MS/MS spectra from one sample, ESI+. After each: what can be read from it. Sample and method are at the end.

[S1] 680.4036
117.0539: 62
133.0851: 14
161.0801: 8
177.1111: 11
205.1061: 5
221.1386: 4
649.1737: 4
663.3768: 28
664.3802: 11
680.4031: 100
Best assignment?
Likely formula C29H58O16 ([M+NH4]+, ion C29H62NO16+). Class: Carboxylic acids and derivatives. (p = 0.96). Elutes at 3.1 min.
Structure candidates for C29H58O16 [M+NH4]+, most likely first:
- COC(=O)COCCOCCOCCOCCOCCOCCOCCOCCOCCOCCOCCOCCOCCO 0.41
- O=C(O)CCOCCOCCOCCOCCOCCOCCOCCOCCOCCOCCOCCOCCOCCO 0.11
- none of these 0.48
Fragment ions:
- 680.4031 precursor
- 663.3768 C29H59O16+ (NH3 lost)
- 205.1061 C9H17O5+
- 177.1111 C8H17O4+
- 161.0801 C7H13O4+
- 133.0851 C6H13O3+
- 117.0539 C5H9O3+

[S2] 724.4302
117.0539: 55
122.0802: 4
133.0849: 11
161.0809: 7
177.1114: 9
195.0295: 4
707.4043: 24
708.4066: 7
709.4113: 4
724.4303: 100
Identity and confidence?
Likely formula C31H62O17 ([M+NH4]+, ion C31H66NO17+). Class: Carboxylic acids and derivatives. (p = 0.96). Elutes at 3.2 min.
Structure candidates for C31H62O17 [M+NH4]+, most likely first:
- COC(=O)COCCOCCOCCOCCOCCOCCOCCOCCOCCOCCOCCOCCOCCOCCO 0.28
- O=C(O)CCOCCOCCOCCOCCOCCOCCOCCOCCOCCOCCOCCOCCOCCOCCO 0.14
- none of these 0.58
Fragment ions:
- 724.4303 precursor
- 707.4043 C31H63O17+ (NH3 lost)
- 177.1114 C8H17O4+
- 161.0809 C7H13O4+
- 133.0849 C6H13O3+
- 117.0539 C5H9O3+

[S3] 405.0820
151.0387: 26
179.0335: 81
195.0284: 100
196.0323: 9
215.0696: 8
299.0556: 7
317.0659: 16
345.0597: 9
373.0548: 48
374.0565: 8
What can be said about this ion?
Likely formula C19H16O10 ([M+H]+, ion C19H17O10+). (p = 0.95). Elutes at 3.4 min.
Fragment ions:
- 373.0548 C18H13O9+ (CH4O lost)
- 345.0597 C17H13O8+ (C2H4O2 lost)
- 215.0696 C13H11O3+ (C6H6O7 lost)
- 195.0284 C9H7O5+
- 179.0335 C9H7O4+
- 151.0387 C8H7O3+

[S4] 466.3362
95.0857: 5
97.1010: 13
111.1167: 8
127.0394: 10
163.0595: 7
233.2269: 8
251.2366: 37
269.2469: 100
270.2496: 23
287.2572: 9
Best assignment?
Likely formula C23H44O8 ([M+NH4]+, ion C23H48NO8+). (p = 0.98). Elutes at 5.6 min.
Fragment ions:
- 287.2572 C17H35O3+ (C6H13NO5 lost)
- 269.2469 C17H33O2+ (C6H15NO6 lost)
- 251.2366 C17H31O+
- 163.0595 C6H11O5+
- 127.0394 C6H7O3+
- 111.1167 C8H15+
- 97.1010 C7H13+
- 95.0857 C7H11+

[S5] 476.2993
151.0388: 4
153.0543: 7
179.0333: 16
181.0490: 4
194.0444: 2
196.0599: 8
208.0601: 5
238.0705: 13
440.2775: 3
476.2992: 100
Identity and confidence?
Tentative composition C27H42NO6+. (p = 0.53). Elutes at 5.7 min.
Fragment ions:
- 476.2992 precursor
- 440.2775 C27H38NO4+ (2 H2O lost)
- 238.0705 C11H12NO5+
- 208.0601 C10H10NO4+
- 196.0599 C9H10NO4+
- 194.0444 C9H8NO4+
- 181.0490 C9H9O4+
- 179.0333 C9H7O4+
- 153.0543 C8H9O3+
- 151.0388 C8H7O3+

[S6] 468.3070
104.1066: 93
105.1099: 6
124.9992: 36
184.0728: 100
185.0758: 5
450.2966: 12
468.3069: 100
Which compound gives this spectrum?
Lipid: LPC 14:0 (C22H46NO7P, [M+H]+). Elutes at 5.9 min.
Fragment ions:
- 468.3069 precursor
- 450.2966 C22H45NO6P+ (H2O lost)
- 184.0728 C5H15NO4P+
- 124.9992 C2H6O4P+
- 104.1066 C5H14NO+

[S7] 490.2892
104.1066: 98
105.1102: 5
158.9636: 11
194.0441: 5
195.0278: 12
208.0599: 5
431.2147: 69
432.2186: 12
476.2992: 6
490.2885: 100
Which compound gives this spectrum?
C22H46NO7P, [M+Na]+: LPC 14:0 or an isomer (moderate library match). (lysophosphatidylcholine). Elutes at 5.9 min.
Fragment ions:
- 490.2885 precursor
- 431.2147 C19H37NaO7P+ (C3H9N lost)
- 104.1066 C5H14NO+

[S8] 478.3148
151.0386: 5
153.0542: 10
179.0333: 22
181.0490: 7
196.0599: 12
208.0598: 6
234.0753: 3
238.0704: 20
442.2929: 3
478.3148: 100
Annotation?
Tentative composition C27H44NO6+. (p = 0.76). Elutes at 6.1 min.
Fragment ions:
- 478.3148 precursor
- 442.2929 C27H40NO4+ (2 H2O lost)
- 238.0704 C11H12NO5+
- 234.0753 C12H12NO4+
- 208.0598 C10H10NO4+
- 196.0599 C9H10NO4+
- 181.0490 C9H9O4+
- 179.0333 C9H7O4+
- 153.0542 C8H9O3+
- 151.0386 C8H7O3+

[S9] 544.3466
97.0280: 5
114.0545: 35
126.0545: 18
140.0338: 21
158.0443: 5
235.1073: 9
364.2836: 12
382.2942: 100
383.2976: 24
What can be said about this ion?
Likely formula C28H49NO9 ([M+H]+, ion C28H50NO9+). Class: Fatty Acyls. (p = 0.95). Elutes at 6.2 min.
Fragment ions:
- 382.2942 C22H40NO4+ (C6H10O5 lost)
- 364.2836 C22H38NO3+ (C6H12O6 lost)
- 158.0443 C6H8NO4+
- 140.0338 C6H6NO3+
- 126.0545 C6H8NO2+
- 114.0545 C5H8NO2+
- 97.0280 C5H5O2+

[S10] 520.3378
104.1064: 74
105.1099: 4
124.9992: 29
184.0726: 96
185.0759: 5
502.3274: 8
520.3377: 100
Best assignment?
Level 3: LPC 18:2 | C26H50NO7P | [M+H]+. Elutes at 6.4 min.
Fragment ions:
- 520.3377 precursor
- 502.3274 C26H49NO6P+ (H2O lost)
- 184.0726 C5H15NO4P+
- 124.9992 C2H6O4P+
- 104.1064 C5H14NO+

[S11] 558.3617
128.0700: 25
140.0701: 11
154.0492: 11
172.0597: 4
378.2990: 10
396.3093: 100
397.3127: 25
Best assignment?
Likely formula C29H51NO9 ([M+H]+, ion C29H52NO9+). Class: Fatty Acyls. (p = 0.99). Elutes at 6.7 min.
Structure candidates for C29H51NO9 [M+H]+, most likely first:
- Epicoccamide, CC(CCCCCCCCCCCCCCOC1OC(CO)C(O)C(O)C1O)C(O)=C1C(=O)C(C)N(C)C1=O 0.30
- none of these 0.70
Fragment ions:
- 396.3093 C23H42NO4+ (C6H10O5 lost)
- 378.2990 C23H40NO3+ (C6H12O6 lost)
- 172.0597 C7H10NO4+
- 154.0492 C7H8NO3+
- 140.0701 C7H10NO2+
- 128.0700 C6H10NO2+

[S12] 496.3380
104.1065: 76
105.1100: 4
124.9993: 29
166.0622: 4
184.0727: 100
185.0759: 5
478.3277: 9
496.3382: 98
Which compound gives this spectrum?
[M+H]+ of LPC 16:0, C24H50NO7P (rule-based lipid annotation). Elutes at 6.7 min.
Fragment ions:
- 496.3382 precursor
- 478.3277 C24H49NO6P+ (H2O lost)
- 184.0727 C5H15NO4P+
- 166.0622 C5H13NO3P+
- 124.9993 C2H6O4P+
- 104.1065 C5H14NO+

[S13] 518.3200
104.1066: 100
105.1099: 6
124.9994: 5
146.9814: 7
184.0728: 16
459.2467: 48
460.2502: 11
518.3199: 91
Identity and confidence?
[M+Na]+ of LPC 16:0, C24H50NO7P; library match, given at the level the spectrum supports. Branching and the place of the chain on the backbone are not determined. Class: lysophosphatidylcholine. Elutes at 6.7 min.
Fragment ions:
- 518.3199 precursor
- 459.2467 C21H41NaO7P+ (C3H9N lost)
- 146.9814 C2H5NaO4P+
- 104.1066 C5H14NO+

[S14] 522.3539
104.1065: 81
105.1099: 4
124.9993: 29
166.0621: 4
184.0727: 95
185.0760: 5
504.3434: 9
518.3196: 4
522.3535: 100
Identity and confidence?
LPC 18:1, C26H52NO7P, [M+H]+; lysophosphatidylcholine by its class-specific fragments. Elutes at 7.0 min.
Fragment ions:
- 522.3535 precursor
- 504.3434 C26H51NO6P+ (H2O lost)
- 184.0727 C5H15NO4P+
- 166.0621 C5H13NO3P+
- 124.9993 C2H6O4P+
- 104.1065 C5H14NO+

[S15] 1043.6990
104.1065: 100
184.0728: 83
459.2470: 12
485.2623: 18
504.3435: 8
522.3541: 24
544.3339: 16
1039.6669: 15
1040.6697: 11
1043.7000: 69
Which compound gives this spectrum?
The ion is C52H105N2O14P2+. Class: Glycerophospholipids. (p = 0.99). Elutes at 7.0 min.
Fragment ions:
- 1043.7000 precursor
- 504.3435 C26H51NO6P+
- 485.2623 C27H37N2O6+
- 459.2470 C25H35N2O6+
- 184.0728 C5H15NO4P+
- 104.1065 C5H14NO+

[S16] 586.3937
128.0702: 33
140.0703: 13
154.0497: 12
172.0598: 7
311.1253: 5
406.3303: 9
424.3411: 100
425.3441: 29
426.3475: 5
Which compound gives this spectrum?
Likely formula C31H55NO9 ([M+H]+, ion C31H56NO9+). Class: Fatty Acyls. (p = 0.97). Elutes at 7.5 min.
Structure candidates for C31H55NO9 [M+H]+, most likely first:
- epicoccamide D, CC(CCCCCCCCCCCCCCCCOC1OC(CO)C(O)C(O)C1O)C(O)=C1C(=O)C(C)N(C)C1=O 0.41
- none of these 0.59
Fragment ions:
- 424.3411 C25H46NO4+ (C6H10O5 lost)
- 406.3303 C25H44NO3+ (C6H12O6 lost)
- 172.0598 C7H10NO4+
- 154.0497 C7H8NO3+
- 140.0703 C7H10NO2+
- 128.0702 C6H10NO2+

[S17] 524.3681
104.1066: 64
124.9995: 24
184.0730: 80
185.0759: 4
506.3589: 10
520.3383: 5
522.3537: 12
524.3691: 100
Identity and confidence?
Lipid: LPC 18:0 (C26H54NO7P, [M+H]+). Branching and the place of the chain on the backbone are not determined. Elutes at 7.9 min.
Fragment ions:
- 524.3691 precursor
- 506.3589 C26H53NO6P+ (H2O lost)
- 184.0730 C5H15NO4P+
- 124.9995 C2H6O4P+
- 104.1066 C5H14NO+

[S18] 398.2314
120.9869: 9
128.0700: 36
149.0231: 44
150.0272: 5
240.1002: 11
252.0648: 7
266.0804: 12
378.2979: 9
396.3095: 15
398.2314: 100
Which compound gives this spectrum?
[M+H]+ of C24H31NO4: Diethylamino hydroxybenzoyl hexyl benzoate, CCCCCCOC(=O)c1ccccc1C(=O)c1ccc(N(CC)CC)cc1O, or an isomer much like it. Class: Benzene and substituted derivatives. (p = 0.91). Elutes at 8.3 min.
Structure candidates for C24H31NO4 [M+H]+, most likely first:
- Diethylamino hydroxybenzoyl hexyl benzoate, CCCCCCOC(=O)c1ccccc1C(=O)c1ccc(N(CC)CC)cc1O 0.31
- none of these 0.69
Fragment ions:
- 398.2314 precursor
- 240.1002 C15H14NO2+ (C9H18O2 lost)
- 149.0231 C8H5O3+
- 128.0700 C6H10NO2+

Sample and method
Source given for the study: culture-fungus
Acquired on: maXis
Run details: material: fungal culture extract on rice medium; method: maXis QTOF LC-MS; medium: rice
Dataset: Deep Sea Marine Fungus VLC Fractions
MassIVE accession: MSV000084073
